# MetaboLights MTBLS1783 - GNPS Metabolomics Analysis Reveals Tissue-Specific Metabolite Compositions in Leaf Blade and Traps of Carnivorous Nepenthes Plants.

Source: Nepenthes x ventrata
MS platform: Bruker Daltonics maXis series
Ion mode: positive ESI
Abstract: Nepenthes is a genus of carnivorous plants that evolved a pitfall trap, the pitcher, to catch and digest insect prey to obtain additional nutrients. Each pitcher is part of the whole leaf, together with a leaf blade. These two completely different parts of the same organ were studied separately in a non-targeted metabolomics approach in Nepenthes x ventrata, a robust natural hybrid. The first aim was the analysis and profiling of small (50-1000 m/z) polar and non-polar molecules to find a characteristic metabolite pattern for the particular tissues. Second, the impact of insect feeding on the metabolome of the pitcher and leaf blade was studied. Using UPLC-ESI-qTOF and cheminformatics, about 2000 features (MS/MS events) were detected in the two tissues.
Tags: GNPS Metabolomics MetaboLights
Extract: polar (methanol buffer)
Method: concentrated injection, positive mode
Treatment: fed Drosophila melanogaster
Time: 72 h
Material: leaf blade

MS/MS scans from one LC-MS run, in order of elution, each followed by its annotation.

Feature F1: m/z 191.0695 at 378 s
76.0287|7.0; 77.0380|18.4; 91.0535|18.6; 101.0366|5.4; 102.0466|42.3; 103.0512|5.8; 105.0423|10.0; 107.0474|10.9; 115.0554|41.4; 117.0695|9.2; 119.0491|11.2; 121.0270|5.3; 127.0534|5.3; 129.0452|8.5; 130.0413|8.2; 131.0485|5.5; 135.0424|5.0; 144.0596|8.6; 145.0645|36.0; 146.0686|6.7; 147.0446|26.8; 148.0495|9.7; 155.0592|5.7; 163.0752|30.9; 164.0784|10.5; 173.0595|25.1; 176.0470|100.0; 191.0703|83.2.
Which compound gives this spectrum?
C11H11O3+; most likely C11H10O3 as [M+H]+. No structure assigned. (p = 0.97).
Peaks: 191.0703: C11H11O3+ (precursor) | 176.0470: C10H8O3+• | 173.0595: C11H9O2+ loss of H2O | 163.0752: C10H11O2+ loss of CO | 145.0645: C10H9O+ loss of CH2O2 | 131.0485: C9H7O+ loss of C2H4O2 | 127.0534: C10H7+ loss of CH2O2 + H2O | 121.0270: C7H5O2+ loss of C4H6O | 119.0491: C8H7O+ loss of C3H4O2 | 117.0695: C9H9+ loss of C2H2O3 | 102.0466: C8H6+• | 91.0535: C7H7+ | 77.0380: C6H5+

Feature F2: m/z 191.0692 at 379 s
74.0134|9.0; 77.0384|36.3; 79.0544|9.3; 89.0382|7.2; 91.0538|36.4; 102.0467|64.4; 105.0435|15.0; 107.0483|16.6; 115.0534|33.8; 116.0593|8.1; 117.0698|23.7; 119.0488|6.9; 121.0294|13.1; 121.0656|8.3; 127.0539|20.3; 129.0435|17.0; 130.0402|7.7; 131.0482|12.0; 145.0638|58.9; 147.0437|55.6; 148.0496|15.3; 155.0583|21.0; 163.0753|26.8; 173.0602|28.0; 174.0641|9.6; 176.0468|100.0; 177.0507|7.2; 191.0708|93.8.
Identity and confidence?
Composition C11H11O3+; not identified further. (p = 1.00).
Peaks: 191.0708: C11H11O3+ (precursor) | 176.0468: C10H8O3+• | 163.0753: C10H11O2+ loss of CO | 147.0437: C9H7O2+ loss of C2H4O | 145.0638: C10H9O+ loss of CH2O2 | 131.0482: C9H7O+ loss of C2H4O2 | 127.0539: C10H7+ loss of CH2O2 + H2O | 119.0488: C8H7O+ loss of C3H4O2 | 117.0698: C9H9+ loss of C2H2O3 | 115.0534: C9H7+ loss of C2H4O3 | 107.0483: C7H7O+ loss of C4H4O2 | 102.0467: C8H6+• | 91.0538: C7H7+ | 89.0382: C7H5+ | 79.0544: C6H7+ | 77.0384: C6H5+

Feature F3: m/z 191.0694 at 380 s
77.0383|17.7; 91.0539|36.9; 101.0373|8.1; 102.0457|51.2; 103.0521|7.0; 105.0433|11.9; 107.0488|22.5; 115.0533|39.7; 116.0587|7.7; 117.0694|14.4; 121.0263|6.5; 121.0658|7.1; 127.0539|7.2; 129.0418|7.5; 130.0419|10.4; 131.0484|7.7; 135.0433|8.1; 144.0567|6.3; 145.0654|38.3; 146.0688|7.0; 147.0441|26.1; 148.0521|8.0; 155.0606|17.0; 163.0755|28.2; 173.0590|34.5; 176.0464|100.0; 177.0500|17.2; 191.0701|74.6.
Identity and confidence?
Composition C11H11O3+; not identified further. (p = 1.00).
Peaks: 191.0701: C11H11O3+ (precursor) | 176.0464: C10H8O3+• | 173.0590: C11H9O2+ loss of H2O | 163.0755: C10H11O2+ loss of CO | 147.0441: C9H7O2+ loss of C2H4O | 135.0433: C8H7O2+ loss of C3H4O | 131.0484: C9H7O+ loss of C2H4O2 | 127.0539: C10H7+ loss of CH2O2 + H2O | 117.0694: C9H9+ loss of C2H2O3 | 115.0533: C9H7+ loss of C2H4O3 | 107.0488: C7H7O+ loss of C4H4O2 | 102.0457: C8H6+• | 101.0373: C8H5+ loss of C3H6O3 | 91.0539: C7H7+ | 77.0383: C6H5+

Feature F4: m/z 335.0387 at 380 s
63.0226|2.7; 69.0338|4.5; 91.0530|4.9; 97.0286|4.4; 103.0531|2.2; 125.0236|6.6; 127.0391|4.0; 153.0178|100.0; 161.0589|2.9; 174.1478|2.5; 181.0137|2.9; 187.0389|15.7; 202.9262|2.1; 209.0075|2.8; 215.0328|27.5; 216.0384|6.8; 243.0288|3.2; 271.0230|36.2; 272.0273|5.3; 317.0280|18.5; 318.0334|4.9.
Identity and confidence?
C15H11O9+; most likely C15H10O9 as [M+H]+. No structure assigned. (p = 0.98).
Peaks: 317.0280: C15H9O8+ loss of H2O | 215.0328: C12H7O4+ | 187.0389: C11H7O3+ | 153.0178: C7H5O4+ | 125.0236: C6H5O3+ | 97.0286: C5H5O2+ | 91.0530: C7H7+ | 69.0338: C4H5O+

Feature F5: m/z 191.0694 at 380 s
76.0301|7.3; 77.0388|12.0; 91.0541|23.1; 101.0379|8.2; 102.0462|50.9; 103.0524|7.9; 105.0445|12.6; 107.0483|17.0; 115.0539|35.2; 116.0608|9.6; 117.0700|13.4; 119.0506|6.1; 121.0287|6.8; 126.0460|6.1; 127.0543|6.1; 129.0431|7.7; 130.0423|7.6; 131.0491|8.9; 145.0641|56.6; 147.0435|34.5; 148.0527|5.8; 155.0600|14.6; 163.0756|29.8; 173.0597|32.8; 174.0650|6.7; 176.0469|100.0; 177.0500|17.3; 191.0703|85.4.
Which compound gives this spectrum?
C11H11O3+; most likely C11H10O3 as [M+H]+. No structure assigned. (p = 0.97).
Peaks: 191.0703: C11H11O3+ (precursor) | 176.0469: C10H8O3+• | 173.0597: C11H9O2+ loss of H2O | 163.0756: C10H11O2+ loss of CO | 147.0435: C9H7O2+ loss of C2H4O | 145.0641: C10H9O+ loss of CH2O2 | 131.0491: C9H7O+ loss of C2H4O2 | 127.0543: C10H7+ loss of CH2O2 + H2O | 121.0287: C7H5O2+ loss of C4H6O | 117.0700: C9H9+ loss of C2H2O3 | 115.0539: C9H7+ loss of C2H4O3 | 107.0483: C7H7O+ loss of C4H4O2 | 102.0462: C8H6+• | 101.0379: C8H5+ loss of C3H6O3 | 91.0541: C7H7+ | 77.0388: C6H5+

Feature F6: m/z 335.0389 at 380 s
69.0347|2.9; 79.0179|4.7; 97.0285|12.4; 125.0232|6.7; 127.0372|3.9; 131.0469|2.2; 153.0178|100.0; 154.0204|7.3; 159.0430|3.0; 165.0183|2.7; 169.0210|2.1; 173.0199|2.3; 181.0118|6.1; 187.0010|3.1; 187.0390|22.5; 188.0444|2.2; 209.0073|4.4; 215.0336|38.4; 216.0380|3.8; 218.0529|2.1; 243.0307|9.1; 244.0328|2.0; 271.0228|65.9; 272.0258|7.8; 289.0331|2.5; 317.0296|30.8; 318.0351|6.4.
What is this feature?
C15H11O9+; most likely C15H10O9 as [M+H]+. No structure assigned. (p = 0.99).
Peaks: 317.0296: C15H9O8+ loss of H2O | 215.0336: C12H7O4+ | 209.0073: C9H5O6+ | 187.0390: C11H7O3+ | 181.0118: C8H5O5+ | 153.0178: C7H5O4+ | 125.0232: C6H5O3+ | 97.0285: C5H5O2+ | 79.0179: C5H3O+

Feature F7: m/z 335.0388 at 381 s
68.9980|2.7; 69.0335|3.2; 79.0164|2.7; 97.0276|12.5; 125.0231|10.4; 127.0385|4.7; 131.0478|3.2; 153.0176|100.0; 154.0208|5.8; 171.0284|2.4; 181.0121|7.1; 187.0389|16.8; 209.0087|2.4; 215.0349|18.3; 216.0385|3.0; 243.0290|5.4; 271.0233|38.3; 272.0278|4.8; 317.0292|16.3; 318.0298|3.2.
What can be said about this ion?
C15H11O9+; most likely C15H10O9 as [M+H]+. No structure assigned. (p = 0.99).
Peaks: 317.0292: C15H9O8+ loss of H2O | 243.0290: C13H7O5+ loss of C2H4O4 | 187.0389: C11H7O3+ | 181.0121: C8H5O5+ | 153.0176: C7H5O4+ | 125.0231: C6H5O3+ | 97.0276: C5H5O2+

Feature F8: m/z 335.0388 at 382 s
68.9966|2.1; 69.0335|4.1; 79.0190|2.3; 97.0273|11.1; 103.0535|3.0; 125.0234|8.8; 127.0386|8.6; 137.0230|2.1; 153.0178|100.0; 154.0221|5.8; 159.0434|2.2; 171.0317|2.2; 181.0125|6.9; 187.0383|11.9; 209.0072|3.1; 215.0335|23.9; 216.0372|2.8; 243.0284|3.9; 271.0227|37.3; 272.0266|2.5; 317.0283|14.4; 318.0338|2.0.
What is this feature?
C15H11O9+; most likely C15H10O9 as [M+H]+. No structure assigned. (p = 1.00).
Peaks: 317.0283: C15H9O8+ loss of H2O | 215.0335: C12H7O4+ | 187.0383: C11H7O3+ | 181.0125: C8H5O5+ | 153.0178: C7H5O4+ | 125.0234: C6H5O3+ | 97.0273: C5H5O2+ | 69.0335: C4H5O+

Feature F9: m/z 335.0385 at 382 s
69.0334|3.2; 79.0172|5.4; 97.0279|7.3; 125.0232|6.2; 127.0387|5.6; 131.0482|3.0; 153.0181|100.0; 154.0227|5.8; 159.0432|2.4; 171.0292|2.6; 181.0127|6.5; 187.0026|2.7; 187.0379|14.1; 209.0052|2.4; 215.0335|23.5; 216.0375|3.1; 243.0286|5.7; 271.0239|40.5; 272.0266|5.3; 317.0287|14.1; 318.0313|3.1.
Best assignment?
C15H11O9+; most likely C15H10O9 as [M+H]+. No structure assigned. (p = 1.00).
Peaks: 317.0287: C15H9O8+ loss of H2O | 243.0286: C13H7O5+ loss of C2H4O4 | 215.0335: C12H7O4+ | 187.0379: C11H7O3+ | 181.0127: C8H5O5+ | 153.0181: C7H5O4+ | 125.0232: C6H5O3+ | 97.0279: C5H5O2+ | 79.0172: C5H3O+

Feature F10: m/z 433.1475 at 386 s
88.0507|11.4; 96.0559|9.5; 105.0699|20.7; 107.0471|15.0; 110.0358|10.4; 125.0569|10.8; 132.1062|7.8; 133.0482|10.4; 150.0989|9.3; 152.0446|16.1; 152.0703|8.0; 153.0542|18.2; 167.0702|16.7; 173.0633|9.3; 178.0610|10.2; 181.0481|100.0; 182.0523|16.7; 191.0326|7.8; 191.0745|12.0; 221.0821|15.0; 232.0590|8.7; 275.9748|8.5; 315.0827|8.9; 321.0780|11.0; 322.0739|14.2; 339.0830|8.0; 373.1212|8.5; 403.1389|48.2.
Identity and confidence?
Composition C22H25O9+; not identified further. (p = 0.95).
Peaks: 403.1389: C21H23O8+ loss of CH2O | 191.0326: C10H7O4+ | 181.0481: C9H9O4+ | 178.0610: C10H10O3+• | 167.0702: C9H11O3+ | 153.0542: C8H9O3+ | 133.0482: C5H9O4+ | 110.0358: C6H6O2+• | 105.0699: C8H9+

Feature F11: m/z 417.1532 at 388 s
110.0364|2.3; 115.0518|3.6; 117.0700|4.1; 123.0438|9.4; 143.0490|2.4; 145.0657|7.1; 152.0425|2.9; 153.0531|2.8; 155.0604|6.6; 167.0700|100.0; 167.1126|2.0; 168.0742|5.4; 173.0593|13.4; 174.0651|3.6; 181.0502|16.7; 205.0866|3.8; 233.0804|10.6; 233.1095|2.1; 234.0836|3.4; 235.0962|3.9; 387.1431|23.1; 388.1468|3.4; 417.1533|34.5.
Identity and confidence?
Composition C22H25O8+; not identified further. (p = 0.99).
Peaks: 417.1533: C22H25O8+ (precursor) | 387.1431: C21H23O7+ loss of CH2O | 233.0804: C13H13O4+ | 173.0593: C11H9O2+ | 167.0700: C9H11O3+ | 123.0438: C7H7O2+ | 117.0700: C9H9+
Candidates for C22H26O9 [M+H-H2O]+, with the chance of each: Ciwujiatone, COc1cc(C(=O)C2COC(c3cc(OC)c(O)c(OC)c3)C2CO)cc(OC)c1O: 0.34 | none of these: 0.66

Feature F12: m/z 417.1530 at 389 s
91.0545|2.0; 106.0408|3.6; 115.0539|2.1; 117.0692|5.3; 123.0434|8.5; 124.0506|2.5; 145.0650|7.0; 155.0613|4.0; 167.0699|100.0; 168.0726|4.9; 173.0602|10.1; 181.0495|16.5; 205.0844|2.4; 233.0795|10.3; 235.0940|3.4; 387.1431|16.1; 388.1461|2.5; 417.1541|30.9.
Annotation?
Composition C22H25O8+; not identified further. (p = 0.99).
Peaks: 417.1541: C22H25O8+ (precursor) | 387.1431: C21H23O7+ loss of CH2O | 233.0795: C13H13O4+ | 181.0495: C9H9O4+ | 167.0699: C9H11O3+ | 145.0650: C10H9O+ | 123.0434: C7H7O2+ | 117.0692: C9H9+
Candidates for C22H26O9 [M+H-H2O]+, with the chance of each: Ciwujiatone, COc1cc(C(=O)C2COC(c3cc(OC)c(O)c(OC)c3)C2CO)cc(OC)c1O: 0.34 | none of these: 0.66

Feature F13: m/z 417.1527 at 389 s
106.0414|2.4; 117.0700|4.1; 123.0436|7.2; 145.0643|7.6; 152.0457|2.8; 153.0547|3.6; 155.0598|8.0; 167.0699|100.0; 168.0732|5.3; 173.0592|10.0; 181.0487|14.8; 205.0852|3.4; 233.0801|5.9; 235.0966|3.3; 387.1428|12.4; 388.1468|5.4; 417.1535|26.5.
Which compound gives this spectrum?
Composition C22H25O8+; not identified further. (p = 0.99).
Peaks: 417.1535: C22H25O8+ (precursor) | 387.1428: C21H23O7+ loss of CH2O | 233.0801: C13H13O4+ | 181.0487: C9H9O4+ | 173.0592: C11H9O2+ | 167.0699: C9H11O3+ | 145.0643: C10H9O+ | 123.0436: C7H7O2+ | 117.0700: C9H9+
Candidates for C22H26O9 [M+H-H2O]+, with the chance of each: Ciwujiatone, COc1cc(C(=O)C2COC(c3cc(OC)c(O)c(OC)c3)C2CO)cc(OC)c1O: 0.34 | none of these: 0.66

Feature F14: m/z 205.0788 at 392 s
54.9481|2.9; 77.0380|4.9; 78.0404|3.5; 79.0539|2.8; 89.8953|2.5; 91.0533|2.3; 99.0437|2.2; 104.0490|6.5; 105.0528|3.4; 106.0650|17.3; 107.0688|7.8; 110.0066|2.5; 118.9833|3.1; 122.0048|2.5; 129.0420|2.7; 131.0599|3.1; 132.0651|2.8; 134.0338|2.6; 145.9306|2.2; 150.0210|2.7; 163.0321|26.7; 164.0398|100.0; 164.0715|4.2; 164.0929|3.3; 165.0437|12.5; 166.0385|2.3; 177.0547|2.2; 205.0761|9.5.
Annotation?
C11H13N2S+; most likely C11H12N2S as [M+H]+. No structure assigned. (p = 0.97).
Peaks: 164.0398: C8H8N2S+• | 163.0321: C8H7N2S+ loss of C3H6 | 106.0650: C7H8N+ loss of C4H5NS | 104.0490: C7H6N+ | 77.0380: C6H5+
Candidates for C11H12N2S [M+H]+, with the chance of each: 6-methyl-2-prop-2-enylsulfanyl-1H-benzimidazole, C=CCSc1nc2ccc(C)cc2[nH]1: 0.38 | 4-methyl-2-prop-2-enylsulfanyl-1H-benzimidazole, C=CCSc1nc2c(C)cccc2[nH]1: 0.04 | none of these: 0.58

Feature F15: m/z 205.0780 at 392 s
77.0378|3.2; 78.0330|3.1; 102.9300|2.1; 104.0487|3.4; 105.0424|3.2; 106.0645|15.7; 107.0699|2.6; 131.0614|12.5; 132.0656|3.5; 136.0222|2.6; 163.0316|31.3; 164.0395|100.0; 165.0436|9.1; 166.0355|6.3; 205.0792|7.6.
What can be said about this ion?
C11H13N2S+; most likely C11H12N2S as [M+H]+. No structure assigned. (p = 0.98).
Peaks: 205.0792: C11H13N2S+ (precursor) | 164.0395: C8H8N2S+• | 163.0316: C8H7N2S+ loss of C3H6 | 106.0645: C7H8N+ loss of C4H5NS
Candidates for C11H12N2S [M+H]+, with the chance of each: 6-methyl-2-prop-2-enylsulfanyl-1H-benzimidazole, C=CCSc1nc2ccc(C)cc2[nH]1: 0.38 | 4-methyl-2-prop-2-enylsulfanyl-1H-benzimidazole, C=CCSc1nc2c(C)cccc2[nH]1: 0.04 | none of these: 0.58

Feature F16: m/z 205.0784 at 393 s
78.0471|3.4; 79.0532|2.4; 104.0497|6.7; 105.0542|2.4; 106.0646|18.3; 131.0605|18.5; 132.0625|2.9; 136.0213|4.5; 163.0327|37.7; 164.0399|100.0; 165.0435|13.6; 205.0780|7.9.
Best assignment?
C11H13N2S+; most likely C11H12N2S as [M+H]+. No structure assigned. (p = 0.98).
Peaks: 205.0780: C11H13N2S+ (precursor) | 164.0399: C8H8N2S+• | 163.0327: C8H7N2S+ loss of C3H6 | 136.0213: C7H6NS+ loss of C4H7N | 131.0605: C8H7N2+ loss of C3H6S | 106.0646: C7H8N+ loss of C4H5NS | 104.0497: C7H6N+
Candidates for C11H12N2S [M+H]+, with the chance of each: 6-methyl-2-prop-2-enylsulfanyl-1H-benzimidazole, C=CCSc1nc2ccc(C)cc2[nH]1: 0.38 | 4-methyl-2-prop-2-enylsulfanyl-1H-benzimidazole, C=CCSc1nc2c(C)cccc2[nH]1: 0.04 | none of these: 0.58

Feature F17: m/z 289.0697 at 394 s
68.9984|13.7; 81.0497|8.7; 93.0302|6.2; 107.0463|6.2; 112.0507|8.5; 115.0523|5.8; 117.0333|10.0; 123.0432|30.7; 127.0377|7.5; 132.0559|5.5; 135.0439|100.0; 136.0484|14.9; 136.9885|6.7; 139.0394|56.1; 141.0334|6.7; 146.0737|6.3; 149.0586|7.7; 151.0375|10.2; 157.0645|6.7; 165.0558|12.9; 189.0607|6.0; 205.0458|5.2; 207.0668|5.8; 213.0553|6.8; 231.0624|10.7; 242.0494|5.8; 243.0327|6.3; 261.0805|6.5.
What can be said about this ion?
Composition C15H13O6+; not identified further. Possibly formed in the source. (p = 1.00).
Peaks: 157.0645: C11H9O+ | 151.0375: C8H7O3+ | 149.0586: C9H9O2+ | 139.0394: C7H7O3+ | 135.0439: C8H7O2+ | 127.0377: C6H7O3+ | 123.0432: C7H7O2+ | 117.0333: C8H5O+

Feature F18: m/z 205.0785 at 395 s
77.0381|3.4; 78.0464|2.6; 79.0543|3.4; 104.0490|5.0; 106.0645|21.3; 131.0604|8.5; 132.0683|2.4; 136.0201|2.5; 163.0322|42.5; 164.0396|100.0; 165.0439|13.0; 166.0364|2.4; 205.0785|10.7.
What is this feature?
C11H13N2S+; most likely C11H12N2S as [M+H]+. No structure assigned. (p = 0.98).
Peaks: 205.0785: C11H13N2S+ (precursor) | 164.0396: C8H8N2S+• | 163.0322: C8H7N2S+ loss of C3H6 | 131.0604: C8H7N2+ loss of C3H6S | 106.0645: C7H8N+ loss of C4H5NS | 104.0490: C7H6N+
Candidates for C11H12N2S [M+H]+, with the chance of each: 6-methyl-2-prop-2-enylsulfanyl-1H-benzimidazole, C=CCSc1nc2ccc(C)cc2[nH]1: 0.38 | 4-methyl-2-prop-2-enylsulfanyl-1H-benzimidazole, C=CCSc1nc2c(C)cccc2[nH]1: 0.04 | none of these: 0.58

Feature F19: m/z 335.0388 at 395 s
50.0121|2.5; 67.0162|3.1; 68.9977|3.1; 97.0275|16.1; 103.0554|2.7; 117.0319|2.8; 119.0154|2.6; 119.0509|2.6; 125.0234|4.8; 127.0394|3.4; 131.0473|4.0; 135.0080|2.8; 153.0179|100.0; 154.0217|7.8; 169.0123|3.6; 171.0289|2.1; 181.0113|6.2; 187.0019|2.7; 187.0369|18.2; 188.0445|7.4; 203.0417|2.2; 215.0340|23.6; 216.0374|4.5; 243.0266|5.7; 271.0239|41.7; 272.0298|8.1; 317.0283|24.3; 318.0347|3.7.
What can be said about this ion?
C15H11O9+; most likely C15H10O9 as [M+H]+. No structure assigned. (p = 0.98).
Peaks: 317.0283: C15H9O8+ loss of H2O | 215.0340: C12H7O4+ | 153.0179: C7H5O4+ | 125.0234: C6H5O3+ | 97.0275: C5H5O2+

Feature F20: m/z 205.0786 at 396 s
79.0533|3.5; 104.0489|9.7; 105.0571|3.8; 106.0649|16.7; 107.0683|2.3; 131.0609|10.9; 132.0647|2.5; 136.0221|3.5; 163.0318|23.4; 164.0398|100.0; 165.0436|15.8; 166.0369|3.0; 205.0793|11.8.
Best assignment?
C11H13N2S+; most likely C11H12N2S as [M+H]+. No structure assigned. (p = 0.98).
Peaks: 205.0793: C11H13N2S+ (precursor) | 164.0398: C8H8N2S+• | 163.0318: C8H7N2S+ loss of C3H6 | 131.0609: C8H7N2+ loss of C3H6S | 106.0649: C7H8N+ loss of C4H5NS | 104.0489: C7H6N+
Candidates for C11H12N2S [M+H]+, with the chance of each: 6-methyl-2-prop-2-enylsulfanyl-1H-benzimidazole, C=CCSc1nc2ccc(C)cc2[nH]1: 0.38 | 4-methyl-2-prop-2-enylsulfanyl-1H-benzimidazole, C=CCSc1nc2c(C)cccc2[nH]1: 0.04 | none of these: 0.58

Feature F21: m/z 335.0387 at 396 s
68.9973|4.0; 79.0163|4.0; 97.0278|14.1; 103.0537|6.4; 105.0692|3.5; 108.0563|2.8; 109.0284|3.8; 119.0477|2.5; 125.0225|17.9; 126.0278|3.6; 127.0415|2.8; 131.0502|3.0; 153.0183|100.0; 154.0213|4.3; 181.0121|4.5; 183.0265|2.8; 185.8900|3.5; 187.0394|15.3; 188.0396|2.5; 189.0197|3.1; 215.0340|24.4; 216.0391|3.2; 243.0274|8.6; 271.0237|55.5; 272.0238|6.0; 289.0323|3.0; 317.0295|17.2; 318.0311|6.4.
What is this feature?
C15H11O9+; most likely C15H10O9 as [M+H]+. No structure assigned. (p = 0.98).
Peaks: 317.0295: C15H9O8+ loss of H2O | 243.0274: C13H7O5+ loss of C2H4O4 | 215.0340: C12H7O4+ | 181.0121: C8H5O5+ | 153.0183: C7H5O4+ | 125.0225: C6H5O3+ | 103.0537: C8H7+ | 97.0278: C5H5O2+

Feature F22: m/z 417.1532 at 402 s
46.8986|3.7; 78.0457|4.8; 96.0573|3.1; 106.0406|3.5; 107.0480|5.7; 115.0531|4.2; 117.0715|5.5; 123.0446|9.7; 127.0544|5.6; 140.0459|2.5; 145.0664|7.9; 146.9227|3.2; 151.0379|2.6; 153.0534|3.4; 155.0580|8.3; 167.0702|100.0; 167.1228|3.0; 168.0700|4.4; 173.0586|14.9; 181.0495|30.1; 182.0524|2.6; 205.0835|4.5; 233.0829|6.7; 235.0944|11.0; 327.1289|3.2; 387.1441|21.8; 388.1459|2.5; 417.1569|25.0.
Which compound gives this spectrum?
Composition C22H25O8+; not identified further. (p = 0.99).
Peaks: 417.1569: C22H25O8+ (precursor) | 387.1441: C21H23O7+ loss of CH2O | 181.0495: C9H9O4+ | 173.0586: C11H9O2+ | 167.0702: C9H11O3+ | 127.0544: C10H7+ | 123.0446: C7H7O2+ | 115.0531: C9H7+ | 107.0480: C7H7O+
Candidates for C22H26O9 [M+H-H2O]+, with the chance of each: Ciwujiatone, COc1cc(C(=O)C2COC(c3cc(OC)c(O)c(OC)c3)C2CO)cc(OC)c1O: 0.34 | none of these: 0.66
